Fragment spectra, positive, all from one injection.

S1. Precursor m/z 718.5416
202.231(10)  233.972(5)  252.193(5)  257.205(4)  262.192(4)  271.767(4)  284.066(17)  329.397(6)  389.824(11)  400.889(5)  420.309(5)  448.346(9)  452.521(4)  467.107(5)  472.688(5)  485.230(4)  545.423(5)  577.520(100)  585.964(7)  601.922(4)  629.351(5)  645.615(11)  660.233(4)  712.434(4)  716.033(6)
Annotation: Level 3: PE 34:1 | C39H76NO8P | [M+H]+. Eluted at 1419 s.
Peaks: 452.521 C31H66N+ | 577.520 C37H69O4+ (C2H8NO4P lost)

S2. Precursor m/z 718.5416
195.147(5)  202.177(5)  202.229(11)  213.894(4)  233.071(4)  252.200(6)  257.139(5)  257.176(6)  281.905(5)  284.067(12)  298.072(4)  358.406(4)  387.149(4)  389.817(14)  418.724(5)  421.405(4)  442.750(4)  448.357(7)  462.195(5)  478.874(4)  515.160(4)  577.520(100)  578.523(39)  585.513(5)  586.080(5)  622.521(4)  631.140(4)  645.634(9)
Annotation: Level 3: PE 34:1 | C39H76NO8P | [M+H]+. Eluted at 1420 s.
Peaks: 257.139 C13H21O5+ | 257.176 C14H25O4+ | 448.357 C24H51NO4P+ | 577.520 C37H69O4+ (C2H8NO4P lost) | 622.521 C34H73NO6P+ (C5H4O2 lost)

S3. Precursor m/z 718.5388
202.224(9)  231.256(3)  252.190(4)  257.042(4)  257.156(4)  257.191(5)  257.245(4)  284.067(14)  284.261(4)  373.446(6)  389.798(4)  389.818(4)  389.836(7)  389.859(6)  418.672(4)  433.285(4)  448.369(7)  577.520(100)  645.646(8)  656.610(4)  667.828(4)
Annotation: Lipid: PE 34:1 (C39H76NO8P, [M+H]+). Eluted at 1438 s.
Peaks: 257.191 C18H25O+ | 577.520 C37H69O4+ (C2H8NO4P lost)

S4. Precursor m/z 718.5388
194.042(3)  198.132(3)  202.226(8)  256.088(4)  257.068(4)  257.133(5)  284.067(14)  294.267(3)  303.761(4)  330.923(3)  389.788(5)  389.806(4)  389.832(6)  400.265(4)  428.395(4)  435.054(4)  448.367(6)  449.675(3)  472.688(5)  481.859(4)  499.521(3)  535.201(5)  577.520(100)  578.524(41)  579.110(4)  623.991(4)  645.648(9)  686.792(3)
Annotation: [M+H]+ of PE 34:1, C39H76NO8P (rule-based lipid annotation). Only the total of carbons and double bonds is known. Eluted at 1439 s.
Peaks: 257.133 C20H17+ | 577.520 C37H69O4+ (C2H8NO4P lost)

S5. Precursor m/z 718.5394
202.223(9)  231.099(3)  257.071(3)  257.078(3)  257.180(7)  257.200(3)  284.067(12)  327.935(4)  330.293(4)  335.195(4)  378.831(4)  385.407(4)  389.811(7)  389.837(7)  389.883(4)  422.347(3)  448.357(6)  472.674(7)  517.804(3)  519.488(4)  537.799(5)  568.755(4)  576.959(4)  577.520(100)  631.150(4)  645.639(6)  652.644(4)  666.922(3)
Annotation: Level 3: PE 34:1 | C39H76NO8P | [M+H]+. Eluted at 1441 s.
Peaks: 448.357 C24H51NO4P+ | 577.520 C37H69O4+ (C2H8NO4P lost)

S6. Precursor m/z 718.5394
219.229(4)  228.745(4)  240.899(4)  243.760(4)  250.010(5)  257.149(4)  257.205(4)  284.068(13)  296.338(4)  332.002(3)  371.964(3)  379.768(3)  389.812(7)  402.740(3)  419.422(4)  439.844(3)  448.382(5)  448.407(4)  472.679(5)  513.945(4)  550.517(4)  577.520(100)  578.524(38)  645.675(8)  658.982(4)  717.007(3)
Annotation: [M+H]+ of PE 34:1, C39H76NO8P (rule-based lipid annotation). Sum composition; the individual chains are not resolved. Eluted at 1442 s.
Peaks: 577.520 C37H69O4+ (C2H8NO4P lost)

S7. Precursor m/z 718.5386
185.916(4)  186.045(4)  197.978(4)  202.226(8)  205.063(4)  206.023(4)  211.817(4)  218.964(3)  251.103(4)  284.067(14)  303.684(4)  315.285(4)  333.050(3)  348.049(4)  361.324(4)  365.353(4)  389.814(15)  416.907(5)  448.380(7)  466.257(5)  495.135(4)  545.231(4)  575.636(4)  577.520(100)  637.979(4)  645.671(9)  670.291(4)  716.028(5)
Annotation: [M+H]+ of PE 34:1, C39H76NO8P (rule-based lipid annotation). Eluted at 1450 s.
Peaks: 448.380 C28H50NO3+ | 466.257 C21H41NO8P+ | 577.520 C37H69O4+ (C2H8NO4P lost)

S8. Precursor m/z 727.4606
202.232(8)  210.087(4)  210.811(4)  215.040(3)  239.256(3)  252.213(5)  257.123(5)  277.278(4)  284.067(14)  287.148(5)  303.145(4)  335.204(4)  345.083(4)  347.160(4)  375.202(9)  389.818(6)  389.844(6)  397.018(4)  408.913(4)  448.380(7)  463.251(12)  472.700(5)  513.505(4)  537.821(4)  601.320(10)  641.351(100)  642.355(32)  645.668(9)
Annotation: Not annotated. Eluted at 1493 s.

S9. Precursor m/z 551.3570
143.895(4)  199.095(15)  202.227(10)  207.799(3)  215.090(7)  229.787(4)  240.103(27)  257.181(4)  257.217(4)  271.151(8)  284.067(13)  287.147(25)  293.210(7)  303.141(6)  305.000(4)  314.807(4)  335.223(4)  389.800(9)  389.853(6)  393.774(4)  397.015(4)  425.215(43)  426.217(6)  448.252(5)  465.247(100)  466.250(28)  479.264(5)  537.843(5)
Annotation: C29H52NaO8+; most likely C29H52O8 as [M+Na]+. No structure assigned. Class: Benzene and substituted derivatives. Eluted at 1520 s.
Peaks: 199.095 C8H16NaO4+ | 215.090 C8H16NaO5+ | 271.151 C12H24NaO5+ | 287.147 C12H24NaO6+ | 293.210 C16H30NaO3+ | 303.141 C12H24NaO7+ | 335.223 C20H31O4+ | 425.215 C20H34NaO8+ (C9H18 lost) | 465.247 C23H38NaO8+ (C6H14 lost) | 479.264 C24H40NaO8+ (C5H12 lost)
Structure candidates for C29H52O8 [M+Na]+, most likely first: CCCCCCC(C)(C)c1ccc(OCCOCCOCCOCCOCCOCCOCCO)cc1 0.30 | CCC(C)(C)CC(C)(C)c1ccc(OCCOCCOCCOCCOCCOCCOCCO)cc1 (in silico) 0.06 | none of these 0.64

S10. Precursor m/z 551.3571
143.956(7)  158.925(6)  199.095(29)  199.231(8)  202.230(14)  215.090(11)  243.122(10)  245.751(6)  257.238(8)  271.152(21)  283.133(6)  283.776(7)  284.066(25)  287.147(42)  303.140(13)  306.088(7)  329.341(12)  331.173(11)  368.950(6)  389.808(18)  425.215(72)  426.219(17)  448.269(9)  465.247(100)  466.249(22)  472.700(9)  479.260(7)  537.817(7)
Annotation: C29H52NaO8+; most likely C29H52O8 as [M+Na]+. No structure assigned. Class: Benzene and substituted derivatives. Eluted at 1529 s.
Peaks: 199.095 C8H16NaO4+ | 215.090 C8H16NaO5+ | 243.122 C12H19O5+ | 271.152 C12H24NaO5+ | 283.133 C18H19O3+ | 287.147 C12H24NaO6+ | 329.341 C21H45O2+ | 331.173 C14H28NaO7+ | 425.215 C20H34NaO8+ (C9H18 lost) | 465.247 C23H38NaO8+ (C6H14 lost)
Structure candidates for C29H52O8 [M+Na]+, most likely first: CCCCCCC(C)(C)c1ccc(OCCOCCOCCOCCOCCOCCOCCO)cc1 0.30 | CCC(C)(C)CC(C)(C)c1ccc(OCCOCCOCCOCCOCCOCCOCCO)cc1 (in silico) 0.06 | none of these 0.64

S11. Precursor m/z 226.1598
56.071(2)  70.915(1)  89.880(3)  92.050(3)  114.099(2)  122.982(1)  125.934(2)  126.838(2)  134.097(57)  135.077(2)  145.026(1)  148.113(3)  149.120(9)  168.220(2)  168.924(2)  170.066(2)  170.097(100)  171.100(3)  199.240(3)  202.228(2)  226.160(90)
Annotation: Composition C16H20N+; not identified further. Class: Benzene and substituted derivatives. Eluted at 1545 s.
Peaks: 134.097 C9H12N+ (C7H8 lost) | 170.097 C12H12N+ (C4H8 lost) | 226.160 C16H20N+ (precursor)

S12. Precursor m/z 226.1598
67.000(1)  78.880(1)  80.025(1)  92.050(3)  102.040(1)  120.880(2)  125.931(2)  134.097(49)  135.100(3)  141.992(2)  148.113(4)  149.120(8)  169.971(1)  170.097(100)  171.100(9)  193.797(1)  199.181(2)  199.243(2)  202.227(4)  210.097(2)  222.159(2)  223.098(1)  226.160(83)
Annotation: Composition C16H20N+; not identified further. Class: Benzene and substituted derivatives. Eluted at 1546 s.
Peaks: 134.097 C9H12N+ (C7H8 lost) | 148.113 C10H14N+ (C6H6 lost) | 170.097 C12H12N+ (C4H8 lost) | 226.160 C16H20N+ (precursor)

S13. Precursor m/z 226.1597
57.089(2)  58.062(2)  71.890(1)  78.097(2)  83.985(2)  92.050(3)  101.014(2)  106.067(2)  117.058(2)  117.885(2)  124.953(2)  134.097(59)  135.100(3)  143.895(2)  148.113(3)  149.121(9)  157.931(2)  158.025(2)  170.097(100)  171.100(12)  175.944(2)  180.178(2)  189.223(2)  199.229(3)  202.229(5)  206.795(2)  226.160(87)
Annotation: Composition C16H20N+; not identified further. Class: Benzene and substituted derivatives. Eluted at 1549 s.
Peaks: 134.097 C9H12N+ (C7H8 lost) | 170.097 C12H12N+ (C4H8 lost) | 226.160 C16H20N+ (precursor)

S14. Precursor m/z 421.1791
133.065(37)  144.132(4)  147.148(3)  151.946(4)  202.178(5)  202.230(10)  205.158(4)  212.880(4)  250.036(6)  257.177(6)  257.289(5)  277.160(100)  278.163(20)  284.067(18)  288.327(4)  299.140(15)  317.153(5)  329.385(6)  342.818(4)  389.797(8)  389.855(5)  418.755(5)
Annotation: Not annotated. Eluted at 1650 s.

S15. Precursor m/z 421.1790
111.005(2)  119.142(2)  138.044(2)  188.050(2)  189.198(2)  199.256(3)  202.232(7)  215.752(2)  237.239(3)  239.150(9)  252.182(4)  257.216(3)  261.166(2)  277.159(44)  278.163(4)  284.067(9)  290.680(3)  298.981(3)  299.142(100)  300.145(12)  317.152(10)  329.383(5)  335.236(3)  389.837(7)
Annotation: Not annotated. Eluted at 1690 s.

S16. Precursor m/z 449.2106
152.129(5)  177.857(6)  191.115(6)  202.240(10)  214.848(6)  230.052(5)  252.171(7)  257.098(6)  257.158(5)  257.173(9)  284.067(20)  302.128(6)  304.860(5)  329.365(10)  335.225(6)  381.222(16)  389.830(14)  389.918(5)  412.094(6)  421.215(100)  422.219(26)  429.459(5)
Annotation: No annotation. Eluted at 1714 s.

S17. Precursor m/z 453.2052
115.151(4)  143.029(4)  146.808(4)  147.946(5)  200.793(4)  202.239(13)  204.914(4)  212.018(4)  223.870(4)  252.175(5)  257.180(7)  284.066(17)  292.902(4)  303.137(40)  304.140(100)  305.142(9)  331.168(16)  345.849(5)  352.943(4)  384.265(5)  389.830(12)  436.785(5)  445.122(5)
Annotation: Unassigned. Eluted at 1724 s.

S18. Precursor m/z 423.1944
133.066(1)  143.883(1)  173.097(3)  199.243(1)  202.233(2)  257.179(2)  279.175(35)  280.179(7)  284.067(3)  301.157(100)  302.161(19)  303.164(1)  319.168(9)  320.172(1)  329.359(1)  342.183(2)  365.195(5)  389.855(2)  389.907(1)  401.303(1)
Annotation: No annotation. Eluted at 1741 s.

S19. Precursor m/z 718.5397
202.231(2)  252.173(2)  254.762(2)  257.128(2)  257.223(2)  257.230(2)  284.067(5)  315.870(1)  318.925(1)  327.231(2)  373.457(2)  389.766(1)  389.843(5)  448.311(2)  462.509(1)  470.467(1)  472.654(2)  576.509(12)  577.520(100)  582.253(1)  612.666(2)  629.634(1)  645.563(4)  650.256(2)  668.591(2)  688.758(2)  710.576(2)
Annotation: Lipid: PE 34:1 (C39H76NO8P, [M+H]+). Only the total of carbons and double bonds is known. Eluted at 1743 s.
Peaks: 577.520 C37H69O4+ (C2H8NO4P lost)

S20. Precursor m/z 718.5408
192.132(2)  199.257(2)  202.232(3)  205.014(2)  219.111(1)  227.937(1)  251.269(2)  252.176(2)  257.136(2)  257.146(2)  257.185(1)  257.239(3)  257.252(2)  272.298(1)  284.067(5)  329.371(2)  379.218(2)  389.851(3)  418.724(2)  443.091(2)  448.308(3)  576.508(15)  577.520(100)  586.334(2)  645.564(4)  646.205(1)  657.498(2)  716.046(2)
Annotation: [M+H]+ of PE 34:1, C39H76NO8P (rule-based lipid annotation). Eluted at 1745 s.
Peaks: 577.520 C37H69O4+ (C2H8NO4P lost)

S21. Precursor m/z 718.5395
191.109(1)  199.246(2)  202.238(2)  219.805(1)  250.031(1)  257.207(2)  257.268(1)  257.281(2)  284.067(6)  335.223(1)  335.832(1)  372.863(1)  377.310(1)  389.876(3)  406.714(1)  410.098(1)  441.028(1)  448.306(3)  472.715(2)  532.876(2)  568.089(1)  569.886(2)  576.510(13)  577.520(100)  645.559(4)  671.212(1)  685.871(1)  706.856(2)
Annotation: PE 34:1, C39H76NO8P, [M+H]+; phosphatidylethanolamine by its class-specific fragments. Eluted at 1747 s.
Peaks: 577.520 C37H69O4+ (C2H8NO4P lost)

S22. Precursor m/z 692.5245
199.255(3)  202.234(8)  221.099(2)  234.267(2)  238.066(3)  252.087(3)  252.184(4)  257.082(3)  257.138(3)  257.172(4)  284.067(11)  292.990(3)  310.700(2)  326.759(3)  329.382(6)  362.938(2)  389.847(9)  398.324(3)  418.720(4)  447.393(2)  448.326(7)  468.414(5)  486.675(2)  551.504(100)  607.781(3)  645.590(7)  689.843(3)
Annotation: PE 32:0, C37H74NO8P, [M+H]+; phosphatidylethanolamine by its class-specific fragments. Eluted at 1756 s.
Peaks: 551.504 C35H67O4+ (C2H8NO4P lost)

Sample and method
Species: Pseudonocardia
Preparation in this study: Bacterial isolates cultured, extracted, and analysed by LC-MS on a Thermo Exactive mass spectrometer with Dionex UltiMate 3000 U-HPLC.
Study design: Actinobacteria isolated from ancient polar environments were cultured and their extracts profiled by LC-MS to assess specialized metabolite potential. Each isolate has two runs, and the study compares metabolite profiles across isolates and taxa.
Strain: KRD181
Title: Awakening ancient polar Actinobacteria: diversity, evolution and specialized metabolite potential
